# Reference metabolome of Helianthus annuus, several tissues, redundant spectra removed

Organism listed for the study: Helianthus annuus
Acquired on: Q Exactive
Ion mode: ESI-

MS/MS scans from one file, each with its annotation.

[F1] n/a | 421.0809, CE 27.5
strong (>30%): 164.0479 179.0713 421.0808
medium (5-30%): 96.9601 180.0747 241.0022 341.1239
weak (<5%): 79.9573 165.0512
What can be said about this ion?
The ion is C16H21O11S-. Estimated probability 0.99.
Annotated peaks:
  96.9601 HO4S-
  164.0479 C9H8O3-•
  179.0713 C10H11O3-
  241.0022 C6H9O8S- (C10H12O3 lost)
  421.0808 precursor

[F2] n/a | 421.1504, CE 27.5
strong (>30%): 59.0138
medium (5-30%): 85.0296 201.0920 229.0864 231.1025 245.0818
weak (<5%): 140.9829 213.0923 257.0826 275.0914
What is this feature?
Ion C21H25O9-, likely [M-H]- of C21H26O9; structure open. Estimated probability 0.79.
Annotated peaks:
  59.0138 C2H3O2-
  85.0296 C4H5O2-
  201.0920 C13H13O2-
  213.0923 C14H13O2-
  231.1025 C14H15O3- (C7H10O6 lost)
  245.0818 C14H13O4- (C7H12O5 lost)
Chance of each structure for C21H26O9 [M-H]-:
  0.25 Piptocarphin a, C=C(C)C(=O)OC1CC(C)(O)C2(O)CCC(C)(C=C3OC(=O)C(COC(C)=O)=C31)O2
  0.75 none of these

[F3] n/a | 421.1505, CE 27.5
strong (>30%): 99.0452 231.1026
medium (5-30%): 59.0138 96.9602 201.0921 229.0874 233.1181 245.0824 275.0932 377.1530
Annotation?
Ion C21H25O9-, likely [M+HCOO]- of C20H24O7; structure open. Estimated probability 0.99.
Annotated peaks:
  59.0138 C2H3O2-
  99.0452 C5H7O2-
  201.0921 C13H13O2-
  229.0874 C14H13O3- (C7H12O6 lost)
  231.1026 C14H15O3- (C7H10O6 lost)
  233.1181 C14H17O3- (C7H8O6 lost)
  245.0824 C14H13O4- (C7H12O5 lost)
  275.0932 C15H15O5- (C6H10O4 lost)

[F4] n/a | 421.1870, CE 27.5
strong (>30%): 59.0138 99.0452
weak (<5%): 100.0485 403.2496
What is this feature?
Ion C22H29O8-, likely [M-H]- of C22H30O8; structure open. Class: Prenol lipids. Estimated probability 0.93.
Annotated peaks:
  59.0138 C2H3O2-
  99.0452 C5H7O2-
Chance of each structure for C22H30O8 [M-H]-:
  0.16 CC=C(C)C(=O)OC1C2=C(C)C(=O)OC2(O)CC2(O)CCC(OC(C)=O)C(C)C12C (in silico)
  0.03 CC=C(C)C(=O)OC1CCC2(O)CC3(O)OC(=O)C(C)=C3C(OC(C)=O)C2(C)C1C
  0.81 none of these

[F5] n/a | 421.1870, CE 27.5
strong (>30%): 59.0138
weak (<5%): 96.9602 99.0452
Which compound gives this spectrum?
The ion is C22H29O8-. Estimated probability 0.99.
Annotated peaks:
  59.0138 C2H3O2-
  99.0452 C5H7O2-
